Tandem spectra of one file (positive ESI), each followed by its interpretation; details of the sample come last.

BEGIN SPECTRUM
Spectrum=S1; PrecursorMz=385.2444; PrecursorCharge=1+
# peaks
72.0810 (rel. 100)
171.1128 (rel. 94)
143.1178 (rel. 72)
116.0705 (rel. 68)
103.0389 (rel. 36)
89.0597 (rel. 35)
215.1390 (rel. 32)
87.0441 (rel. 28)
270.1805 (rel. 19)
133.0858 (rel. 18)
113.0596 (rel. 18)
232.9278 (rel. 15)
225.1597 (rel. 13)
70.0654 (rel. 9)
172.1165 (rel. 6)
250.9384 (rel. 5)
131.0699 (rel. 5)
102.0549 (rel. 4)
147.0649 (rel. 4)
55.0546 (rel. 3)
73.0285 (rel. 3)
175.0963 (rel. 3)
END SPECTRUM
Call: C18H33N4O5+; most likely C18H32N4O5 as [M+H]+. No structure assigned. tR 2.3 min.
Peak formulas, by exact mass: 70.0654 = C4H8N+ | 72.0810 = C4H10N+ | 87.0441 = C4H7O2+ | 102.0549 = C4H8NO2+ | 103.0389 = C4H7O3+ | 113.0596 = C6H9O2+ | 116.0705 = C5H10NO2+ | 131.0699 = C6H11O3+ | 143.1178 = C7H15N2O+ | 147.0649 = C6H11O4+ | 171.1128 = C8H15N2O2+ | 215.1390 = C10H19N2O3+ | 225.1597 = C12H21N2O2+ | 270.1805 = C13H24N3O3+

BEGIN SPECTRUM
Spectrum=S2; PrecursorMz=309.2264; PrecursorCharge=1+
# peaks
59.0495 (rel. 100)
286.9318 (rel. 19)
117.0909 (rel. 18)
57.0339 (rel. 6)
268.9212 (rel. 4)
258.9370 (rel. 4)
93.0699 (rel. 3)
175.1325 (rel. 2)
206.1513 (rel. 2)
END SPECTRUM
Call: C15H33O6+; most likely C15H32O6 as [M+H]+. No structure assigned. Likely class: Organooxygen compounds. tR 3.3 min.
Possible structures for C15H32O6 [M+H]+ (probability): PPG (5), CC(O)COC(C)COC(C)COC(C)COC(C)CO: 0.28 | CC(O)COCC(C)OC(C)COCC(C)OC(C)CO: 0.08 | CC(O)COC(C)COCC(C)OCC(C)OCC(C)O: 0.04 | OCCCOCCCOCCCOCCCOCCCO: 0.03 | something else: 0.57
Peak formulas, by exact mass: 57.0339 = C3H5O+ | 59.0495 = C3H7O+ | 117.0909 = C6H13O2+

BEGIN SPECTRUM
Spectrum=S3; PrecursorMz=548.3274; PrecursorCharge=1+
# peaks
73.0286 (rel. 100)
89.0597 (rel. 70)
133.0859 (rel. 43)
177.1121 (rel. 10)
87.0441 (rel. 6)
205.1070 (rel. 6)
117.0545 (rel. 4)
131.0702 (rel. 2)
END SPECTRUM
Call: C23H50NO13+; most likely C23H46O13 as [M+NH4]+. No structure assigned. Likely class: Carboxylic acids and derivatives. tR 3.1 min.
Possible structures for C23H46O13 [M+NH4]+ (probability): O=COCCOCCOCCOCCOCCOCCOCCOCCOCCOCCOCCO (in silico): 0.20 | something else: 0.80
Peak formulas, by exact mass: 73.0286 = C3H5O2+ | 87.0441 = C4H7O2+ | 89.0597 = C4H9O2+ | 177.1121 = C8H17O4+ | 205.1070 = C9H17O5+

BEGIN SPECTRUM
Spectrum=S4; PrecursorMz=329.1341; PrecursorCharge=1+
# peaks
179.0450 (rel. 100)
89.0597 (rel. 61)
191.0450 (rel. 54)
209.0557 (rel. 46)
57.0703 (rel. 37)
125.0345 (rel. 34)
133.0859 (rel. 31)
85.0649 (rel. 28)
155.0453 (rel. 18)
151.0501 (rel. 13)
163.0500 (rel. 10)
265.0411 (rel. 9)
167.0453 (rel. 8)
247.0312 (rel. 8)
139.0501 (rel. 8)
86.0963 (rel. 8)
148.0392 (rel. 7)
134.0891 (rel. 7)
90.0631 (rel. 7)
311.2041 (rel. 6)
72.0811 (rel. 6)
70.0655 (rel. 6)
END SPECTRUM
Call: C14H21N2O7+; most likely C14H20N2O7 as [M+H]+. No structure assigned. tR 2.7 min.
Peak formulas, by exact mass: 57.0703 = C4H9+ | 70.0655 = C4H8N+ | 72.0811 = C4H10N+ | 85.0649 = C5H9O+ | 86.0963 = C5H12N+ | 89.0597 = C4H9O2+ | 125.0345 = C5H5N2O2+ | 139.0501 = C6H7N2O2+ | 148.0392 = C8H6NO2+ | 151.0501 = C7H7N2O2+ | 155.0453 = C6H7N2O3+ | 163.0500 = C8H7N2O2+ | 167.0453 = C7H7N2O3+ | 179.0450 = C8H7N2O3+ | 209.0557 = C9H9N2O4+

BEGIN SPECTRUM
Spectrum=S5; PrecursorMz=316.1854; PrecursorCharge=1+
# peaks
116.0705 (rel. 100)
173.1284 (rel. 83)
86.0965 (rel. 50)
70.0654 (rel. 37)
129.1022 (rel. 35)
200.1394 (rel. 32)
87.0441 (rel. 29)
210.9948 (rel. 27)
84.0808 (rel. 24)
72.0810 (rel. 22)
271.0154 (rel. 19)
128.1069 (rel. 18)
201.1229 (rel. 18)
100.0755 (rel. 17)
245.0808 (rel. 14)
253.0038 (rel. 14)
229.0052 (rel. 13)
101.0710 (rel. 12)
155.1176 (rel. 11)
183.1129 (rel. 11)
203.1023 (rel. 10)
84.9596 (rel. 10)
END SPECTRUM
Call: C14H26N3O5+; most likely C14H25N3O5 as [M+H]+. No structure assigned. tR 0.6 min.
Peak formulas, by exact mass: 70.0654 = C4H8N+ | 72.0810 = C4H10N+ | 84.0808 = C5H10N+ | 86.0965 = C5H12N+ | 87.0441 = C4H7O2+ | 100.0755 = C5H10NO+ | 101.0710 = C4H9N2O+ | 116.0705 = C5H10NO2+ | 128.1069 = C7H14NO+ | 129.1022 = C6H13N2O+ | 155.1176 = C8H15N2O+ | 173.1284 = C8H17N2O2+ | 183.1129 = C9H15N2O2+ | 200.1394 = C9H18N3O2+ | 201.1229 = C9H17N2O3+ | 203.1023 = C8H15N2O4+

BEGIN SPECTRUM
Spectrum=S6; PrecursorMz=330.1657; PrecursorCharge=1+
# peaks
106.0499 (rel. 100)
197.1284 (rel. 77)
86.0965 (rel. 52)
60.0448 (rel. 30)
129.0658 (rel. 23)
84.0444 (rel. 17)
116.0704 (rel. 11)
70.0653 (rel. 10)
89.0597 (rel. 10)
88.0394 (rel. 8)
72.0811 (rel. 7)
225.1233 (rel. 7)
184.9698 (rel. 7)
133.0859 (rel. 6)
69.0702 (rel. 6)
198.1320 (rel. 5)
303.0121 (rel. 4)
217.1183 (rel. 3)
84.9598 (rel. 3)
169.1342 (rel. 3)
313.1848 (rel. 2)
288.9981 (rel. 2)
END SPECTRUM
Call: Composition C14H24N3O6+; not identified further. tR 0.7 min.
Peak formulas, by exact mass: 60.0448 = C2H6NO+ | 69.0702 = C5H9+ | 70.0653 = C4H8N+ | 72.0811 = C4H10N+ | 84.0444 = C4H6NO+ | 86.0965 = C5H12N+ | 88.0394 = C3H6NO2+ | 89.0597 = C4H9O2+ | 106.0499 = C3H8NO3+ | 116.0704 = C5H10NO2+ | 129.0658 = C5H9N2O2+ | 197.1284 = C10H17N2O2+ | 225.1233 = C11H17N2O3+

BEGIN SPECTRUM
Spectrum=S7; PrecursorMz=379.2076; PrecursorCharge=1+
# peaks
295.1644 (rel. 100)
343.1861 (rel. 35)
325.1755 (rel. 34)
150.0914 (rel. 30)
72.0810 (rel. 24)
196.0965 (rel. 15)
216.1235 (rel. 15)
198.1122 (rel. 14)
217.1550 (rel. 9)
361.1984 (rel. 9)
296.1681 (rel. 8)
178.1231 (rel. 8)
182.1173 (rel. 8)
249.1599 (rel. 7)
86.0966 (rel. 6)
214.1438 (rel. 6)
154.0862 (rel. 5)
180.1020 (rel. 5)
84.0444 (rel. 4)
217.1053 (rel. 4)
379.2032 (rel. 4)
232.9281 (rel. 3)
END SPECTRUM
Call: C16H31N2O8+; most likely C16H30N2O8 as [M+H]+. No structure assigned. tR 0.5 min.
Possible structures for C16H30N2O8 [M+H]+ (probability): CC(C)C(NC(=O)C(NCC(=O)C(O)C(O)C(O)CO)C(C)C)C(=O)O (in silico): 0.15 | CC(C)C(NC(=O)C(NCC1(O)OCC(O)C(O)C1O)C(C)C)C(=O)O (in silico): 0.04 | something else: 0.81
Peak formulas, by exact mass: 72.0810 = C4H10N+ | 84.0444 = C4H6NO+ | 86.0966 = C5H12N+ | 150.0914 = C9H12NO+ | 154.0862 = C8H12NO2+ | 178.1231 = C11H16NO+ | 180.1020 = C10H14NO2+ | 182.1173 = C10H16NO2+ | 196.0965 = C10H14NO3+ | 198.1122 = C10H16NO3+ | 214.1438 = C11H20NO3+ | 216.1235 = C10H18NO4+ | 217.1550 = C10H21N2O3+ | 249.1599 = C14H21N2O2+ | 295.1644 = C15H23N2O4+ | 325.1755 = C16H25N2O5+ | 343.1861 = C16H27N2O6+ | 361.1984 = C16H29N2O7+ | 379.2032 = C16H31N2O8+ (precursor)

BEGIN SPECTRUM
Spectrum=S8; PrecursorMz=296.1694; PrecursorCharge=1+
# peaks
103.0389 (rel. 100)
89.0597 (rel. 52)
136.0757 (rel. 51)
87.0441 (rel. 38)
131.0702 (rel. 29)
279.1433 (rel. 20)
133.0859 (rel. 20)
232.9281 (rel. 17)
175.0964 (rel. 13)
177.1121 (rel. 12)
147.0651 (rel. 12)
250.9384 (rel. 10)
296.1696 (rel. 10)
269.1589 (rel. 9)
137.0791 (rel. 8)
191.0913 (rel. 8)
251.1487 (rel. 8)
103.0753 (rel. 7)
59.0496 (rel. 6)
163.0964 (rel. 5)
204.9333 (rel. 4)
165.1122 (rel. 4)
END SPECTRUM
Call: Composition C12H26NO7+; not identified further. tR 2.1 min.
Peak formulas, by exact mass: 59.0496 = C3H7O+ | 87.0441 = C4H7O2+ | 89.0597 = C4H9O2+ | 103.0389 = C4H7O3+ | 103.0753 = C5H11O2+ | 131.0702 = C6H11O3+ | 147.0651 = C6H11O4+ | 163.0964 = C7H15O4+ | 175.0964 = C8H15O4+ | 177.1121 = C8H17O4+ | 191.0913 = C8H15O5+ | 251.1487 = C11H23O6+ | 269.1589 = C11H25O7+ | 279.1433 = C12H23O7+ | 296.1696 = C12H26NO7+ (precursor)

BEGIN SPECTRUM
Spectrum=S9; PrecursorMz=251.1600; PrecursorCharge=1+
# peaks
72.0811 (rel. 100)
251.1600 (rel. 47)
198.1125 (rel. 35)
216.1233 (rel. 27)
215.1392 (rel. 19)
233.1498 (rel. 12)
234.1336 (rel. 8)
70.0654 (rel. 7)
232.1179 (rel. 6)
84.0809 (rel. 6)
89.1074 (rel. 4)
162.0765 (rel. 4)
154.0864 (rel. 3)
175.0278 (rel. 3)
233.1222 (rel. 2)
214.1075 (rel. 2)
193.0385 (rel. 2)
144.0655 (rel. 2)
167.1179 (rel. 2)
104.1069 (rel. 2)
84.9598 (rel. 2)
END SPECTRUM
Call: C10H23N2O5+; most likely C10H22N2O5 as [M+H]+. No structure assigned. Likely class: Organooxygen compounds. tR 0.3 min.
Possible structures for C10H22N2O5 [M+H]+ (probability): NCCCCNCC(=O)C(O)C(O)C(O)CO (in silico): 0.05 | NCCCCNC1C(O)OC(CO)C(O)C1O (in silico): 0.04 | NCCCCNCC1(O)OC(CO)C(O)C1O (in silico): 0.04 | NCCCCNC(C=O)C(O)C(O)C(O)CO (in silico): 0.03 | something else: 0.84
Peak formulas, by exact mass: 70.0654 = C4H8N+ | 72.0811 = C4H10N+ | 84.0809 = C5H10N+ | 89.1074 = C4H13N2+ | 198.1125 = C10H16NO3+ | 215.1392 = C10H19N2O3+ | 216.1233 = C10H18NO4+ | 233.1498 = C10H21N2O4+ | 234.1336 = C10H20NO5+ | 251.1600 = C10H23N2O5+ (precursor)

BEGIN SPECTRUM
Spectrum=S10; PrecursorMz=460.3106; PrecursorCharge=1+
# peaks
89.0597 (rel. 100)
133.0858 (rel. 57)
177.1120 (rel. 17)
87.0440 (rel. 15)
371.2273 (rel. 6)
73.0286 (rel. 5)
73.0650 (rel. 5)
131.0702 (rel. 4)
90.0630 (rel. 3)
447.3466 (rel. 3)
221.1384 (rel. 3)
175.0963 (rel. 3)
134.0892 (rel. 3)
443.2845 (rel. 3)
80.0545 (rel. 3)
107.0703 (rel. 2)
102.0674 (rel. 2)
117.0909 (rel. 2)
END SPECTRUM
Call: C20H46NO10+; most likely C20H42O10 as [M+NH4]+. No structure assigned. Likely class: Organooxygen compounds. tR 3.1 min.
Possible structures for C20H42O10 [M+NH4]+ (probability): OCCOCCOCCOCCOCCCCOCCOCCOCCOCCO: 0.48 | PEG-10EO, CCOCCOCCOCCOCCOCCOCCOCCOCCOCCO: 0.08 | something else: 0.44
Peak formulas, by exact mass: 73.0286 = C3H5O2+ | 73.0650 = C4H9O+ | 87.0440 = C4H7O2+ | 89.0597 = C4H9O2+ | 177.1120 = C8H17O4+ | 371.2273 = C16H35O9+

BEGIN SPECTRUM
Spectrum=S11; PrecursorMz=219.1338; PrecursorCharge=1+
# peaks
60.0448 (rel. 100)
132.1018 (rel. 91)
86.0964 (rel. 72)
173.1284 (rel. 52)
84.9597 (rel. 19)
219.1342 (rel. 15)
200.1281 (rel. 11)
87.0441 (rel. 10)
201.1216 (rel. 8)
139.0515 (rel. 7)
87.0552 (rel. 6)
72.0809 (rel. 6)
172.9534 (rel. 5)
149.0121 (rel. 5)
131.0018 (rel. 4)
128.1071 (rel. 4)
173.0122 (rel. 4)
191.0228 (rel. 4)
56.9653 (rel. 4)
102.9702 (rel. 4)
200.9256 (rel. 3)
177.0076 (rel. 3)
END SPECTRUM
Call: Tentative: Serylleucine (C9H18N2O4, [M+H]+), CC(C)CC(NC(=O)C(N)CO)C(=O)O, or a close isomer. Could also be Ser-Ile (CCC(C)C(NC(=O)C(N)CO)C(=O)O). Class: Organic acids and derivatives / Carboxylic acids and derivatives. tR 0.6 min.
Peak formulas, by exact mass: 60.0448 = C2H6NO+ | 72.0809 = C4H10N+ | 86.0964 = C5H12N+ | 87.0552 = C3H7N2O+ | 128.1071 = C7H14NO+ | 132.1018 = C6H14NO2+ | 173.1284 = C8H17N2O2+ | 219.1342 = C9H19N2O4+ (precursor)

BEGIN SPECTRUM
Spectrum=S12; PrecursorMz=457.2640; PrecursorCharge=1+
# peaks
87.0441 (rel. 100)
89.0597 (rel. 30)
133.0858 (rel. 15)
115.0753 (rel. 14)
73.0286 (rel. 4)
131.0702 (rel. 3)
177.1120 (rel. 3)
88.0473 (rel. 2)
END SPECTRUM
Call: Composition C20H41O11+; not identified further. Likely class: Organooxygen compounds. tR 3.0 min.
Peak formulas, by exact mass: 87.0441 = C4H7O2+ | 89.0597 = C4H9O2+ | 115.0753 = C6H11O2+

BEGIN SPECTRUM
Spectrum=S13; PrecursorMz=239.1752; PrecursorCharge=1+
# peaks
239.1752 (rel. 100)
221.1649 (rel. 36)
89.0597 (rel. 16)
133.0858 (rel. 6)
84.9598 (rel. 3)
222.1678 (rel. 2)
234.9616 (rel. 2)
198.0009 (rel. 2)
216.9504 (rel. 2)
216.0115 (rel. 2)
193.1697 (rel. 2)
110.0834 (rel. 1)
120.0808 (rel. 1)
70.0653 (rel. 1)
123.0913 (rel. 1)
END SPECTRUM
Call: Composition C13H23N2O2+; not identified further. tR 2.9 min.
Peak formulas, by exact mass: 193.1697 = C12H21N2+ | 221.1649 = C13H21N2O+ | 239.1752 = C13H23N2O2+ (precursor)

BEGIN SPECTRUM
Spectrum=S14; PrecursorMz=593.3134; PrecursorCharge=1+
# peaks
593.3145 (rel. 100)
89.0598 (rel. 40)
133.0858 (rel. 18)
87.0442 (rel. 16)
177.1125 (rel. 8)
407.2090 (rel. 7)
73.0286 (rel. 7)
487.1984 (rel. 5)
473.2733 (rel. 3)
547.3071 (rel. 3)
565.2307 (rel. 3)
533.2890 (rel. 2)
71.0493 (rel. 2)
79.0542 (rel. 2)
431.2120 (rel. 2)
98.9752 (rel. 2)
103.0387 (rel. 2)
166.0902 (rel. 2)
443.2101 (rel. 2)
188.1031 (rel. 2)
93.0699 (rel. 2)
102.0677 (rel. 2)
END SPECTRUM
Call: C26H50NaO13+; most likely C26H50O13 as [M+Na]+. No structure assigned. Another ion of the same compound would help confirm this. tR 3.8 min.
Peak formulas, by exact mass: 71.0493 = C4H7O+ | 73.0286 = C3H5O2+ | 79.0542 = C6H7+ | 87.0442 = C4H7O2+ | 89.0598 = C4H9O2+ | 93.0699 = C7H9+ | 103.0387 = C4H7O3+ | 177.1125 = C8H17O4+ | 431.2120 = C17H35O12+ | 443.2101 = C18H35O12+ | 547.3071 = C25H48NaO11+ | 593.3145 = C26H50NaO13+ (precursor)

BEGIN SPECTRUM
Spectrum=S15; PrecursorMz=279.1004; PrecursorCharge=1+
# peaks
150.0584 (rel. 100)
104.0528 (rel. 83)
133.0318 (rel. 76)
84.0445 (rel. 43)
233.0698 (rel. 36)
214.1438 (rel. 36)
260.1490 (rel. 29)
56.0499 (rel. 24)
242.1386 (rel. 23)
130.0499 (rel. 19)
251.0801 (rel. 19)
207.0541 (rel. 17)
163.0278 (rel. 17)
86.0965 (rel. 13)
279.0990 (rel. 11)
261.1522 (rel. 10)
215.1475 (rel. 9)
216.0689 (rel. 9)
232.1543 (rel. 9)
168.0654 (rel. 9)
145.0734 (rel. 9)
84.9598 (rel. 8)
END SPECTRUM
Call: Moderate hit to gamma-Glutamylmethionine, CSCCC(N=C(O)CCC(N)C(=O)O)C(=O)O; C10H18N2O5S as [M+H]+. The formula is firmer than the structure. tR 0.4 min.
Peak formulas, by exact mass: 56.0499 = C3H6N+ | 84.0445 = C4H6NO+ | 104.0528 = C4H10NS+ | 130.0499 = C5H8NO3+ | 133.0318 = C5H9O2S+ | 150.0584 = C5H12NO2S+ | 168.0654 = C8H10NO3+ | 216.0689 = C9H14NO3S+ | 279.0990 = C10H19N2O5S+ (precursor)

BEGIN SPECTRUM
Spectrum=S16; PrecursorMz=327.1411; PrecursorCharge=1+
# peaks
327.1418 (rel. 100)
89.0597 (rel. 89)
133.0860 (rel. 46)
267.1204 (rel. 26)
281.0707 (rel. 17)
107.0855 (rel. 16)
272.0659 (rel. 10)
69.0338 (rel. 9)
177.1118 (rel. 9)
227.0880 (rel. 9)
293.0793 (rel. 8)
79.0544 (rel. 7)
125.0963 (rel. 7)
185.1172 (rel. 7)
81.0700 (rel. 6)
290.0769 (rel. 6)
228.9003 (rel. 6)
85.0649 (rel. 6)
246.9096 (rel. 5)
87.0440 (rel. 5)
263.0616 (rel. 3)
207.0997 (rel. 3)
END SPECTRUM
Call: C14H24NaO7+; most likely C14H24O7 as [M+Na]+. No structure assigned. tR 3.7 min.
Peak formulas, by exact mass: 69.0338 = C4H5O+ | 79.0544 = C6H7+ | 81.0700 = C6H9+ | 85.0649 = C5H9O+ | 87.0440 = C4H7O2+ | 89.0597 = C4H9O2+ | 107.0855 = C8H11+ | 125.0963 = C8H13O+ | 177.1118 = C8H17O4+ | 185.1172 = C10H17O3+ | 227.0880 = C9H16NaO5+ | 267.1204 = C12H20NaO5+ | 327.1418 = C14H24NaO7+ (precursor)

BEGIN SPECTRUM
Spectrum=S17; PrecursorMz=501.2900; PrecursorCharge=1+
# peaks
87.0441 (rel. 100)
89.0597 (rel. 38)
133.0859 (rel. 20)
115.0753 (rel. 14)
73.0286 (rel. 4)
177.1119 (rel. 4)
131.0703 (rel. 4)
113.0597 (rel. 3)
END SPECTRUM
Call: Composition C22H45O12+; not identified further. tR 3.2 min.
Peak formulas, by exact mass: 73.0286 = C3H5O2+ | 87.0441 = C4H7O2+ | 89.0597 = C4H9O2+ | 115.0753 = C6H11O2+

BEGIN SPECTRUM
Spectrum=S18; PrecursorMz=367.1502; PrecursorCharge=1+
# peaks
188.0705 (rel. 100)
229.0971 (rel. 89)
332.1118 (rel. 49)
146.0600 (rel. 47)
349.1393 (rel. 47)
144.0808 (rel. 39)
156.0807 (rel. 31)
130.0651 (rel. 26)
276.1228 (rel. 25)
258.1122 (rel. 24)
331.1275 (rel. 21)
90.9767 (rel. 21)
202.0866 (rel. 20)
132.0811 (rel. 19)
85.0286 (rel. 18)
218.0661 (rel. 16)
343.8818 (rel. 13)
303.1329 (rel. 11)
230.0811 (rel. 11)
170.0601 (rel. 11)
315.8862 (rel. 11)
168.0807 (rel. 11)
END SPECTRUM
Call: Tentative: 1-beta-D-Glucopyranosyl-L-tryptophan (C17H22N2O7, [M+H]+), NC(Cc1cn(C2OC(CO)C(O)C(O)C2O)c2ccccc12)C(=O)O, or a close isomer. tR 0.7 min.
Peak formulas, by exact mass: 85.0286 = C4H5O2+ | 130.0651 = C9H8N+ | 132.0811 = C9H10N+ | 144.0808 = C10H10N+ | 146.0600 = C9H8NO+ | 156.0807 = C11H10N+ | 168.0807 = C12H10N+ | 170.0601 = C11H8NO+ | 188.0705 = C11H10NO2+ | 202.0866 = C12H12NO2+ | 218.0661 = C8H12NO6+ | 229.0971 = C13H13N2O2+ | 230.0811 = C13H12NO3+ | 258.1122 = C15H16NO3+ | 276.1228 = C15H18NO4+ | 303.1329 = C16H19N2O4+ | 332.1118 = C17H18NO6+

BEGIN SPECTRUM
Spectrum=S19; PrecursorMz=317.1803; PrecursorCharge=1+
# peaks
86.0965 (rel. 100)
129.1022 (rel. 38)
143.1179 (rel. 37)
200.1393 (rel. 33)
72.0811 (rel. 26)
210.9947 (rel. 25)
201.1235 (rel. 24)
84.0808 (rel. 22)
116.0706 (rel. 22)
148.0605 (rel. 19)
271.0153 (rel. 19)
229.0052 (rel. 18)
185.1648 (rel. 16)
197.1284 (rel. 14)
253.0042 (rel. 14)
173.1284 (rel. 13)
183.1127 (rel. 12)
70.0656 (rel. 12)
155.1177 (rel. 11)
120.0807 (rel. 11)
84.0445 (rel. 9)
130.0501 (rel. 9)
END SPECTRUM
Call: C13H25N4O5+; most likely C13H24N4O5 as [M+H]+. No structure assigned. tR 0.5 min.
Peak formulas, by exact mass: 70.0656 = C4H8N+ | 72.0811 = C4H10N+ | 84.0445 = C4H6NO+ | 84.0808 = C5H10N+ | 86.0965 = C5H12N+ | 116.0706 = C5H10NO2+ | 120.0807 = C8H10N+ | 129.1022 = C6H13N2O+ | 130.0501 = C5H8NO3+ | 143.1179 = C7H15N2O+ | 148.0605 = C5H10NO4+ | 155.1177 = C8H15N2O+ | 173.1284 = C8H17N2O2+ | 183.1127 = C9H15N2O2+ | 185.1648 = C10H21N2O+ | 197.1284 = C10H17N2O2+ | 200.1393 = C9H18N3O2+ | 201.1235 = C9H17N2O3+

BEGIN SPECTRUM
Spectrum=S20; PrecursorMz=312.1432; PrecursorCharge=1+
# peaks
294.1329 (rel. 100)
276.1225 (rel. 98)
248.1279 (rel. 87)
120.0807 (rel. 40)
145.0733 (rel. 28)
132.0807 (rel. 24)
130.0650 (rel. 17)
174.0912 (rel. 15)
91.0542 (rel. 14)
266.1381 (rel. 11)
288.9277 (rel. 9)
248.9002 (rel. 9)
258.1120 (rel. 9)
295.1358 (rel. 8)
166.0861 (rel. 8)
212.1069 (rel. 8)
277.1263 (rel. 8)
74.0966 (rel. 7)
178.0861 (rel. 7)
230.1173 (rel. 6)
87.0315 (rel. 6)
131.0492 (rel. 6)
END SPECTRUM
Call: C15H22NO6+; most likely C15H21NO6 as [M+H]+. No structure assigned. tR 0.7 min.
Possible structures for C15H21NO6 [M+H]+ (probability): CC1OC(O)(CNC(Cc2ccccc2)C(=O)O)C(O)C1O (in silico): 0.13 | something else: 0.87
Peak formulas, by exact mass: 74.0966 = C4H12N+ | 91.0542 = C7H7+ | 120.0807 = C8H10N+ | 130.0650 = C9H8N+ | 131.0492 = C9H7O+ | 132.0807 = C9H10N+ | 166.0861 = C9H12NO2+ | 174.0912 = C11H12NO+ | 178.0861 = C10H12NO2+ | 212.1069 = C14H14NO+ | 230.1173 = C14H16NO2+ | 248.1279 = C14H18NO3+ | 258.1120 = C15H16NO3+ | 266.1381 = C14H20NO4+ | 276.1225 = C15H18NO4+ | 294.1329 = C15H20NO5+

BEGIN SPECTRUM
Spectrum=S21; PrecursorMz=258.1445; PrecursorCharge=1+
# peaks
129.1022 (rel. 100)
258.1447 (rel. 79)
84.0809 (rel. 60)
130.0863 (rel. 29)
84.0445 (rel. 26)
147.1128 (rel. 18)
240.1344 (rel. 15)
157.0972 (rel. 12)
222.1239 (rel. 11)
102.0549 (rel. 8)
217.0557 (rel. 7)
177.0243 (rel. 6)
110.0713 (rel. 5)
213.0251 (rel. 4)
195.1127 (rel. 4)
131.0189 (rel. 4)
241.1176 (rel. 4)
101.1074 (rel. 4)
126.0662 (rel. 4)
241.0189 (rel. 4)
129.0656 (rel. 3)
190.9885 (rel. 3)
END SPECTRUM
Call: Composition C11H20N3O4+; not identified further. Likely class: Carboxylic acids and derivatives. tR 0.3 min.
Peak formulas, by exact mass: 84.0445 = C4H6NO+ | 84.0809 = C5H10N+ | 101.1074 = C5H13N2+ | 102.0549 = C4H8NO2+ | 110.0713 = C5H8N3+ | 129.1022 = C6H13N2O+ | 130.0863 = C6H12NO2+ | 147.1128 = C6H15N2O2+ | 157.0972 = C7H13N2O2+ | 195.1127 = C10H15N2O2+ | 222.1239 = C11H16N3O2+ | 240.1344 = C11H18N3O3+ | 241.1176 = C11H17N2O4+ | 258.1447 = C11H20N3O4+ (precursor)

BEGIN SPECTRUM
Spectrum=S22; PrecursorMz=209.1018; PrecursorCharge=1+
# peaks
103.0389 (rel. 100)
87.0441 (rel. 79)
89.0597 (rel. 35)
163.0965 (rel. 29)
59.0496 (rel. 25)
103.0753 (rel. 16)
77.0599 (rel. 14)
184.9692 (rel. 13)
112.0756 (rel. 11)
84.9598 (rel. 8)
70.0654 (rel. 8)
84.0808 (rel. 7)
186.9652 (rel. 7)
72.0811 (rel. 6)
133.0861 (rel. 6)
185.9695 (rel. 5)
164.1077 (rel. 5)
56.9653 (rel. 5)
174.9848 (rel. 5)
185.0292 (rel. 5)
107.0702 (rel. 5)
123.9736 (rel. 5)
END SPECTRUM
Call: Composition C8H17O6+; not identified further. tR 0.4 min.
Peak formulas, by exact mass: 59.0496 = C3H7O+ | 77.0599 = C3H9O2+ | 87.0441 = C4H7O2+ | 89.0597 = C4H9O2+ | 103.0389 = C4H7O3+ | 103.0753 = C5H11O2+ | 107.0702 = C4H11O3+ | 163.0965 = C7H15O4+

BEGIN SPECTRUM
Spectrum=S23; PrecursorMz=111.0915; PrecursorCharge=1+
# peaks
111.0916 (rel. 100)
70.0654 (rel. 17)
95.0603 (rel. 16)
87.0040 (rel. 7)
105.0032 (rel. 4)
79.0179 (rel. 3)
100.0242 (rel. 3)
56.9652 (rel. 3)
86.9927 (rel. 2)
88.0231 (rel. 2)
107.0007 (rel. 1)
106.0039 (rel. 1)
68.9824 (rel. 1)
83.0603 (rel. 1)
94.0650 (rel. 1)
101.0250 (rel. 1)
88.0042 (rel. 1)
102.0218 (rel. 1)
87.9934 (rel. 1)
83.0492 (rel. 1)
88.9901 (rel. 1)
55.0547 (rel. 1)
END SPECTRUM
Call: Composition C6H11N2+; not identified further. tR 0.4 min.
Peak formulas, by exact mass: 55.0547 = C4H7+ | 70.0654 = C4H8N+ | 83.0603 = C4H7N2+ | 94.0650 = C6H8N+ | 95.0603 = C5H7N2+ | 111.0916 = C6H11N2+ (precursor)

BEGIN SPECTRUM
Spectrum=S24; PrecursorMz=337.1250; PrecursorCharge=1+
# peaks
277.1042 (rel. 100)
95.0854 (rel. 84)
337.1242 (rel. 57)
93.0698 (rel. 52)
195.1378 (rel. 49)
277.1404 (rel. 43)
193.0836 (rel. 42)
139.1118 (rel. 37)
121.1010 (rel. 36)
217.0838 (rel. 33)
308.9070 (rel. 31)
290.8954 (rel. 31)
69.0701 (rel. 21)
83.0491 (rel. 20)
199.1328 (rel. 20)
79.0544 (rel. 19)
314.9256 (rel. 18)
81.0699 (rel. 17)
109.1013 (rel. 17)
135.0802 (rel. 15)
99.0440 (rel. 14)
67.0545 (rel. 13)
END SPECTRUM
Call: C15H22NaO7+; most likely C15H22O7 as [M+Na]+. No structure assigned. tR 3.9 min.
Peak formulas, by exact mass: 67.0545 = C5H7+ | 69.0701 = C5H9+ | 79.0544 = C6H7+ | 81.0699 = C6H9+ | 83.0491 = C5H7O+ | 93.0698 = C7H9+ | 95.0854 = C7H11+ | 99.0440 = C5H7O2+ | 109.1013 = C8H13+ | 121.1010 = C9H13+ | 135.0802 = C9H11O+ | 139.1118 = C9H15O+ | 193.0836 = C9H14NaO3+ | 195.1378 = C12H19O2+ | 199.1328 = C11H19O3+ | 217.0838 = C11H14NaO3+ | 277.1042 = C13H18NaO5+ | 337.1242 = C15H22NaO7+ (precursor)

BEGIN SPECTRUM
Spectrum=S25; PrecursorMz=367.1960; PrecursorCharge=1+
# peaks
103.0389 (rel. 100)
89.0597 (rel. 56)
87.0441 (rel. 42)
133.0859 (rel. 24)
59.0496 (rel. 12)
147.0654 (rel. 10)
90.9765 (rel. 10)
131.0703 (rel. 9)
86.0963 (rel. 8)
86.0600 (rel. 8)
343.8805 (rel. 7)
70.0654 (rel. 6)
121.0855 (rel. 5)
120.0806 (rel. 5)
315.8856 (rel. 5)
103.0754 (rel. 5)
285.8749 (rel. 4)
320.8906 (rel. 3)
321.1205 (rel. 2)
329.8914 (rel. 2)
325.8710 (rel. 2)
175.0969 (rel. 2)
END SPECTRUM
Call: C16H31O9+; most likely C16H30O9 as [M+H]+. No structure assigned. tR 2.3 min.
Possible structures for C16H30O9 [M+H]+ (probability): O=C1COCCOCCOCCOCCOCCOCCOCCO1 (in silico): 0.17 | something else: 0.83
Peak formulas, by exact mass: 59.0496 = C3H7O+ | 87.0441 = C4H7O2+ | 89.0597 = C4H9O2+ | 103.0389 = C4H7O3+ | 103.0754 = C5H11O2+ | 121.0855 = C5H13O3+ | 131.0703 = C6H11O3+ | 147.0654 = C6H11O4+

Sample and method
Species: Homo sapiens
Instrument: Q Exactive
Study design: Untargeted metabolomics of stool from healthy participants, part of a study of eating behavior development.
Clinical group: healthy
Extract: ethanol-water (9:1)
Material: stool
Method: C18 RP-UHPLC, Q Exactive, positive mode
Project: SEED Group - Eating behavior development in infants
